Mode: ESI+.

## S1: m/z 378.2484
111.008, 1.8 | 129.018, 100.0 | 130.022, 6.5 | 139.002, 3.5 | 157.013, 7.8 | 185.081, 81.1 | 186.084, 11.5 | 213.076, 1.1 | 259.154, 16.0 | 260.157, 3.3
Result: [M+NH4]+ of Tributyl citrate (C18H32O7); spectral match. CCCCOC(=O)CC(O)(CC(=O)OCCCC)C(=O)OCCCC. Compound class: Carboxylic acids and derivatives. Observed at 10.5 min.
Peaks: 111.008 C5H3O3+; 129.018 C5H5O4+; 157.013 C6H5O5+; 185.081 C9H13O4+ (C9H23NO3 lost); 259.154 C13H23O5+ (C5H13NO2 lost)

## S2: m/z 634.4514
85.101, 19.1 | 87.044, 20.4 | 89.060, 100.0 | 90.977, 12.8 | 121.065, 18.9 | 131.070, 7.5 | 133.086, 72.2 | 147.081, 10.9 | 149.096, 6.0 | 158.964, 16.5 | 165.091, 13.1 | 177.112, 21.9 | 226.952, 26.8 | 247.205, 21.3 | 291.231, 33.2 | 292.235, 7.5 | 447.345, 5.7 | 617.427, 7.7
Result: [M+NH4]+ of Nonoxynol-9 (C33H60O10); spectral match. CCCCCCCCCc1ccc(OCCOCCOCCOCCOCCOCCOCCOCCOCCO)cc1. (Benzenoids > Phenol ethers). Observed at 10.6 min.
Peaks: 85.101 C6H13+; 87.044 C4H7O2+; 89.060 C4H9O2+; 121.065 C8H9O+; 131.070 C6H11O3+; 133.086 C6H13O3+; 147.081 C10H11O+; 149.096 C10H13O+; 165.091 C10H13O2+; 177.112 C8H17O4+; 247.205 C17H27O+; 291.231 C19H31O2+; 617.427 C33H61O10+ (NH3 lost)

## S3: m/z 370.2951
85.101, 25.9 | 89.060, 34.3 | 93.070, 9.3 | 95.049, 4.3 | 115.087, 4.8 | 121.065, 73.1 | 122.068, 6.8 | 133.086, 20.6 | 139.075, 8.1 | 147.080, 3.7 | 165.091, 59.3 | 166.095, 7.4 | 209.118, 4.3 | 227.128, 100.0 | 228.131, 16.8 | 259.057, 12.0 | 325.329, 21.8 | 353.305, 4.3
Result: C21H36O4, [M+NH4]+: MG 18:3 or an isomer (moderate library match). The chain is known only by its carbons and double bonds. Class: monoacylglycerol. Observed at 10.7 min.
Peaks: 85.101 C6H13+; 93.070 C7H9+; 95.049 C6H7O+; 121.065 C8H9O+; 139.075 C8H11O2+; 147.080 C10H11O+; 165.091 C10H13O2+; 227.128 C12H19O4+ (C9H21N lost)

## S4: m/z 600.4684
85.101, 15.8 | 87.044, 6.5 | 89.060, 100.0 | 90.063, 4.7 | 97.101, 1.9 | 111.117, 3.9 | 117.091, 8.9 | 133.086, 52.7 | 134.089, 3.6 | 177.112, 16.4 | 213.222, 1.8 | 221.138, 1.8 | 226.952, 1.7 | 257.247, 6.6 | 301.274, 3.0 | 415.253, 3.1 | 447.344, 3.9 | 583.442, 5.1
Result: [M+NH4]+ of C30H62O10. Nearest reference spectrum Polidocanol, CCCCCCCCCCCCOCCOCCOCCOCCOCCOCCOCCOCCOCCO; the fit is partial, so an isomer is as likely. Chain, branch and double-bond positions are not determined. Class: Organooxygen compounds. Observed at 10.8 min.
Peaks: 85.101 C6H13+; 87.044 C4H7O2+; 89.060 C4H9O2+; 97.101 C7H13+; 111.117 C8H15+; 117.091 C6H13O2+; 133.086 C6H13O3+; 177.112 C8H17O4+; 213.222 C14H29O+; 221.138 C10H21O5+; 257.247 C16H33O2+; 301.274 C18H37O3+; 415.253 C18H39O10+ (C12H27N lost); 583.442 C30H63O10+ (NH3 lost)

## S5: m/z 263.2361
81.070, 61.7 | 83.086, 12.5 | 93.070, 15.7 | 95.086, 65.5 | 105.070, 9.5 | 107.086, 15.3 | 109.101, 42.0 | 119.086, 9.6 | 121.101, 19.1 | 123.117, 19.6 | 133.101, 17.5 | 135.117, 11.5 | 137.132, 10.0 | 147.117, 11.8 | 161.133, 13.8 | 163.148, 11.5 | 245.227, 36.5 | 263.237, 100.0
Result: [M+H-H2O]+ of FA 18:2, C18H32O2; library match, given at the level the spectrum supports. Class: fatty acid. Observed at 11.1 min.
Peaks: 81.070 C6H9+ (C12H22O lost); 83.086 C6H11+ (C12H20O lost); 93.070 C7H9+ (C11H22O lost); 95.086 C7H11+ (C11H20O lost); 105.070 C8H9+ (C10H22O lost); 107.086 C8H11+ (C10H20O lost); 109.101 C8H13+ (C10H18O lost); 119.086 C9H11+ (C9H20O lost); 121.101 C9H13+ (C9H18O lost); 123.117 C9H15+ (C9H16O lost); 133.101 C10H13+ (C8H18O lost); 135.117 C10H15+ (C8H16O lost); 137.132 C10H17+ (C8H14O lost); 147.117 C11H15+ (C7H16O lost); 161.133 C12H17+ (C6H14O lost); 163.148 C12H19+ (C6H12O lost); 245.227 C18H29+ (H2O lost); 263.237 precursor

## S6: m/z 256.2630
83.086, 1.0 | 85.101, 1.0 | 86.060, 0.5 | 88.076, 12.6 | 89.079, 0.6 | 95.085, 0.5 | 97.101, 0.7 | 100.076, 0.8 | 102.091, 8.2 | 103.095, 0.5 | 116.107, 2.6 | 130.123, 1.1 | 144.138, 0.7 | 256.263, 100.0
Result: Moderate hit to Palmitamide, CCCCCCCCCCCCCCCC(N)=O; C16H33NO as [M+H]+. The formula is firmer than the structure. Chain, branch and double-bond positions are not determined. Belongs to Lipids and lipid-like molecules / Fatty Acyls. Observed at 11.2 min.
Peaks: 83.086 C6H11+ (C10H23NO lost); 85.101 C6H13+ (C10H21NO lost); 86.060 C4H8NO+ (C12H26 lost); 88.076 C4H10NO+ (C12H24 lost); 97.101 C7H13+ (C9H21NO lost); 100.076 C5H10NO+ (C11H24 lost); 102.091 C5H12NO+ (C11H22 lost); 116.107 C6H14NO+ (C10H20 lost); 130.123 C7H16NO+ (C9H18 lost); 144.138 C8H18NO+ (C8H16 lost); 256.263 precursor

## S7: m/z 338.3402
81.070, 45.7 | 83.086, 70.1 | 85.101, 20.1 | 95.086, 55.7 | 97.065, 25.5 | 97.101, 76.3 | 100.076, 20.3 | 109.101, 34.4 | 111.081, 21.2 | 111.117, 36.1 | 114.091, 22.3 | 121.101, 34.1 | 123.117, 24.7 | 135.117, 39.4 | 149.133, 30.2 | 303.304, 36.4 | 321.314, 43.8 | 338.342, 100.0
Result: C22H43NO, seen as [M+H]+: FA 22:1 amide. Class: fatty acid amide. Observed at 11.2 min.
Peaks: 81.070 C6H9+; 83.086 C6H11+; 85.101 C6H13+; 95.086 C7H11+; 97.065 C6H9O+; 97.101 C7H13+; 100.076 C5H10NO+; 109.101 C8H13+; 111.081 C7H11O+; 111.117 C8H15+; 114.091 C6H12NO+; 121.101 C9H13+; 123.117 C9H15+; 135.117 C10H15+; 149.133 C11H17+ (C11H27NO lost); 303.304 C22H39+ (H2O + NH3 lost); 321.314 C22H41O+ (NH3 lost); 338.342 precursor

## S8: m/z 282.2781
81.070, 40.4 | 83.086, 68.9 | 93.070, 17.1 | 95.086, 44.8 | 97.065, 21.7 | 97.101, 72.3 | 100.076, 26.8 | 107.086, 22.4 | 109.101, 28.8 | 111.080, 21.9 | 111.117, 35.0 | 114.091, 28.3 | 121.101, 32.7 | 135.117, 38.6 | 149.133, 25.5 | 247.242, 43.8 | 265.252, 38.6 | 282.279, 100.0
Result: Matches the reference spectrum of FA 18:1 amide: C18H35NO, ion [M+H]+. Class: fatty acid amide. Observed at 11.2 min.
Peaks: 81.070 C6H9+; 83.086 C6H11+ (C12H25NO lost); 93.070 C7H9+ (C11H27NO lost); 95.086 C7H11+ (C11H25NO lost); 97.101 C7H13+ (C11H23NO lost); 100.076 C5H10NO+ (C13H26 lost); 107.086 C8H11+ (C10H25NO lost); 109.101 C8H13+ (C10H23NO lost); 111.117 C8H15+ (C10H21NO lost); 114.091 C6H12NO+ (C12H24 lost); 121.101 C9H13+ (C9H23NO lost); 135.117 C10H15+ (C8H21NO lost); 149.133 C11H17+ (C7H19NO lost); 247.242 C18H31+ (H2O + NH3 lost); 265.252 C18H33O+ (NH3 lost); 282.279 precursor

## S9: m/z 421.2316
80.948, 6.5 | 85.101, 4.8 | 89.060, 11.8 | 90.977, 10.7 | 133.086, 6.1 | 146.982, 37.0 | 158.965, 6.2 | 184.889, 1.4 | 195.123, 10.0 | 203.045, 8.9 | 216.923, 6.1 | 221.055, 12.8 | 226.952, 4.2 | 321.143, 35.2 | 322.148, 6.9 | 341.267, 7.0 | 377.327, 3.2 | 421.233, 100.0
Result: Tentative: Tri(butoxyethyl)phosphate (C18H39O7P, [M+Na]+), CCCCOCCOP(=O)(OCCOCCCC)OCCOCCCC, or a close isomer. Compound class: Organic acids and derivatives / Organic phosphoric acids and derivatives. Observed at 11.4 min.
Peaks: 146.982 C2H5NaO4P+; 203.045 C6H13NaO4P+; 221.055 C6H15NaO5P+; 321.143 C12H27NaO6P+ (C6H12O lost); 421.233 precursor

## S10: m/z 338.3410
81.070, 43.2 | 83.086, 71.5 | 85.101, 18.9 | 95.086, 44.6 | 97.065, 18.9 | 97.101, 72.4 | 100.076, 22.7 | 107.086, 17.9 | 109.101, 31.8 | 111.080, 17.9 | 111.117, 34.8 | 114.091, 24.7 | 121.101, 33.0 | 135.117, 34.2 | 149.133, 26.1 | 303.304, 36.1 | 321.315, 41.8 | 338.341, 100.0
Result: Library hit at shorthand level: FA 22:1 amide | C22H43NO | [M+H]+. Belongs to fatty acid amide. Observed at 12.5 min.
Peaks: 81.070 C6H9+; 83.086 C6H11+; 85.101 C6H13+; 95.086 C7H11+; 97.065 C6H9O+; 97.101 C7H13+; 100.076 C5H10NO+; 107.086 C8H11+; 109.101 C8H13+; 111.080 C7H11O+; 111.117 C8H15+; 114.091 C6H12NO+; 121.101 C9H13+; 135.117 C10H15+; 149.133 C11H17+ (C11H27NO lost); 303.304 C22H39+ (H2O + NH3 lost); 321.315 C22H41O+ (NH3 lost); 338.341 precursor

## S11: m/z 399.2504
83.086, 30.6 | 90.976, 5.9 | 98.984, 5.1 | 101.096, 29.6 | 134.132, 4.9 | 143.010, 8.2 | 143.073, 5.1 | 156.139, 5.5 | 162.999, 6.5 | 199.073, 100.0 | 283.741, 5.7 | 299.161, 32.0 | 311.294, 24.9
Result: C18H39O7P, [M+H]+: Tri(butoxyethyl)phosphate or an isomer (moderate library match). CCCCOCCOP(=O)(OCCOCCCC)OCCOCCCC. Compound class: Organic phosphoric acids and derivatives. Observed at 12.8 min.
Peaks: 83.086 C6H11+; 98.984 H4O4P+; 101.096 C6H13O+; 143.010 C2H8O5P+; 199.073 C6H16O5P+; 299.161 C12H28O6P+ (C6H12O lost)

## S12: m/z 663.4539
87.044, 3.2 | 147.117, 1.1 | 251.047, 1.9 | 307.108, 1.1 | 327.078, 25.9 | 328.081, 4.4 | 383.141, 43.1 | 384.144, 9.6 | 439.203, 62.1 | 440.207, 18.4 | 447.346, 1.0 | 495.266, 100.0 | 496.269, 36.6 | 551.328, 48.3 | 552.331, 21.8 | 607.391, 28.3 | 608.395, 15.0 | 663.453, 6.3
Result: [M+H]+, C42H63O4P, CC(C)(C)c1ccc(OP(=O)(Oc2ccc(C(C)(C)C)cc2C(C)(C)C)Oc2ccc(C(C)(C)C)cc2C(C)(C)C)c(C(C)(C)C)c1, Tris(2,4-di-tert-butylphenyl)phosphate [level 2]. (Organic phosphoric acids and derivatives). Observed at 12.8 min.
Peaks: 327.078 C18H16O4P+; 383.141 C22H24O4P+; 439.203 C26H32O4P+; 495.266 C30H40O4P+ (C12H24 lost); 551.328 C34H48O4P+ (C8H16 lost); 607.391 C38H56O4P+ (C4H8 lost); 663.453 precursor

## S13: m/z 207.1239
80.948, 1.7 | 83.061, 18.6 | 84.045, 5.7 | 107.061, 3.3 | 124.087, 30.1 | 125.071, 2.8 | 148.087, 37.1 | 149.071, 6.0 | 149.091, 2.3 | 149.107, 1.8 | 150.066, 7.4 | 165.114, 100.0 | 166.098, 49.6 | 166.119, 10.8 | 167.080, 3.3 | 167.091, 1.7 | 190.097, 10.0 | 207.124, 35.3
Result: Level 2: C10H11N3O | [M+NH4]+ | c1(C(=O)N2N=CCC2C)cccnc1 The spectrum does not separate it from Azolimine (Cn1c(O)cn(-c2ccccc2)c1=N). Class: Organoheterocyclic compounds / Pyridines and derivatives. Observed at 12.8 min.
Peaks: 83.061 C4H7N2+ (C6H8N2O lost); 84.045 C4H6NO+ (C6H9N3 lost); 124.087 C6H10N3+ (C4H5NO lost); 148.087 C8H10N3+ (C2H5NO lost); 165.114 C8H13N4+ (C2H2O lost); 166.098 C8H12N3O+ (C2H3N lost); 207.124 precursor

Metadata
Source given for the study: environmental samples
Acquired on: Q Exactive
Study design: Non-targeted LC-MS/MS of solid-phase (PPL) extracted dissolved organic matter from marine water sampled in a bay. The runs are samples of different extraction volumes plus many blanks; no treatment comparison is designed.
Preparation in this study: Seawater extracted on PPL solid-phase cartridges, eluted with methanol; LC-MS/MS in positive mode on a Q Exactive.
Material: seawater dissolved organic matter
Method: positive mode
Extract: PPL solid-phase extraction
Data set: Marine DOM Hawaii K-Bay Survey
MassIVE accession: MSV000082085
